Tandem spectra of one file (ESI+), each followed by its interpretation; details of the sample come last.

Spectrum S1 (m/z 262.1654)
57.034 = 23 [C3H5O+], 59.050 = 10 [C3H7O+], 69.034 = 10 [C4H5O+], 81.070 = 14 [C6H9+], 83.049 = 7 [C5H7O+], 83.086 = 9 [C6H11+], 85.028 = 8 [C4H5O2+], 96.044 = 16, 97.065 = 18 [C6H9O+], 99.081 = 100 [C6H11O+], 101.060 = 42 [C5H9O2+], 107.086 = 11 [C8H11+], 109.065 = 41 [C7H9O+], 111.044 = 19 [C6H7O2+], 111.081 = 10 [C7H11O+], 113.060 = 79 [C6H9O2+], 120.081 = 12, 121.101 = 15 [C9H13+], 123.081 = 23, 125.060 = 11 [C7H9O2+], 125.096 = 8 [C8H13O+], 127.076 = 92 [C7H11O2+], 139.112 = 16 [C9H15O+], 151.076 = 8 [C9H11O2+], 163.112 = 15 [C11H15O+ (CH9NO4 lost)], 167.107 = 17 [C10H15O2+ (C2H9NO3 lost)], 169.086 = 89 [C9H13O3+ (C3H11NO2 lost)], 181.123 = 20 [C11H17O2+ (CH7NO3 lost)], 185.082 = 8 [C9H13O4+ (C3H11NO lost)], 191.107 = 15 [C12H15O2+ (H9NO3 lost)], 220.097 = 24, 227.128 = 22 [C12H19O4+ (H2O + NH3 lost)], 231.949 = 7, 235.145 = 9
Call: Ion C12H24NO5+, likely [M+NH4]+ of C12H20O5; structure open. (p = 0.95). Observed at 3.3 min.

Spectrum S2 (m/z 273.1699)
59.050 = 13 [C3H7O+], 67.055 = 16 [C5H7+], 72.081 = 14, 76.025 = 6, 85.029 = 8 [C4H5O2+], 95.086 = 41 [C7H11+], 97.065 = 100 [C6H9O+], 98.068 = 16, 99.044 = 39 [C5H7O2+], 101.060 = 46 [C5H9O2+], 105.070 = 9 [C8H9+], 109.065 = 16 [C7H9O+], 109.101 = 16 [C8H13+], 111.044 = 17 [C6H7O2+], 111.081 = 27 [C7H11O+], 113.060 = 36 [C6H9O2+], 115.076 = 9 [C6H11O2+], 121.102 = 8 [C9H13+], 123.081 = 50, 137.096 = 13 [C9H13O+], 139.076 = 19 [C8H11O2+], 147.117 = 8 [C11H15+], 169.046 = 8, 175.112 = 18 [C12H15O+ (C2H10O4 lost)], 179.106 = 8 [C11H15O2+ (C3H10O3 lost)], 181.087 = 9, 181.121 = 10, 193.123 = 39 [C12H17O2+ (C2H8O3 lost)], 199.096 = 11, 211.134 = 12 [C12H19O3+ (C2H6O2 lost)], 221.117 = 23 [C13H17O3+ (CH8O2 lost)], 239.127 = 12 [C13H19O4+ (CH6O lost)]
Call: Composition C14H25O5+; not identified further. (p = 0.95). Observed at 3.3 min.

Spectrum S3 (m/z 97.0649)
51.933 = 1, 55.018 = 2 [C3H3O+ (C3H6 lost)], 55.055 = 2 [C4H7+ (C2H2O lost)], 67.055 = 3 [C5H7+ (CH2O lost)], 69.067 = 2, 69.070 = 11 [C5H9+ (CO lost)], 79.054 = 15 [C6H7+ (H2O lost)], 80.013 = 2, 95.049 = 2, 97.065 = 100 [C6H9O+ precursor]
Call: Composition C6H9O+; not identified further. (p = 1.00). Observed at 3.3 min.

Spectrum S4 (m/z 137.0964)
67.054 = 14 [C5H7+ (C4H6O lost)], 69.034 = 9 [C4H5O+ (C5H8 lost)], 77.059 = 5, 81.070 = 10 [C6H9+ (C3H4O lost)], 91.054 = 8 [C7H7+ (C2H6O lost)], 95.060 = 6, 95.086 = 49 [C7H11+ (C2H2O lost)], 109.065 = 9 [C7H9O+ (C2H4 lost)], 109.102 = 32 [C8H13+ (CO lost)], 137.097 = 100 [C9H13O+ precursor]
Call: Composition C9H13O+; not identified further. (p = 1.00). Observed at 3.3 min.

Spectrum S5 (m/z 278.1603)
55.055 = 7 [C4H7+], 57.034 = 9 [C3H5O+], 59.050 = 11 [C3H7O+], 69.070 = 13 [C5H9+], 70.065 = 6, 73.065 = 9 [C4H9O+], 75.031 = 3, 79.055 = 4 [C6H7+], 83.049 = 3, 86.060 = 4, 97.065 = 82 [C6H9O+], 98.068 = 6, 99.081 = 4, 101.060 = 16 [C5H9O2+], 105.070 = 4 [C8H9+], 107.967 = 4, 109.065 = 11 [C7H9O+], 111.044 = 8 [C6H7O2+], 111.081 = 5 [C7H11O+], 113.060 = 11 [C6H9O2+], 115.076 = 100 [C6H11O2+], 121.102 = 3, 123.081 = 11, 125.060 = 26 [C7H9O2+], 127.076 = 4 [C7H11O2+], 134.061 = 5, 135.045 = 5 [C8H7O2+], 137.096 = 5 [C9H13O+], 139.087 = 3, 141.091 = 5 [C8H13O2+], 143.071 = 4 [C7H11O3+], 147.044 = 6 [C9H7O2+], 149.024 = 5 [C8H5O3+], 151.076 = 4 [C9H11O2+], 165.091 = 9 [C10H13O2+], 169.086 = 10 [C9H13O3+]
Call: Ion C12H24NO6+, likely [M+NH4]+ of C12H20O6; structure open. (p = 0.90). Observed at 3.2 min.

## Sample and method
Sample origin: Homo sapiens
MS platform: Q Exactive
Study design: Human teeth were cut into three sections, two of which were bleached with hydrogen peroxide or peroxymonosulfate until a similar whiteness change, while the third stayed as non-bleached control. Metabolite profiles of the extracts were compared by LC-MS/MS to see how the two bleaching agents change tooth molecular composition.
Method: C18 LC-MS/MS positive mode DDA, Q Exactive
Treatment: hydrogen peroxide bleaching
Material: tooth crown (enamel and dentin)
Title: phase 3 300 human teeth samples
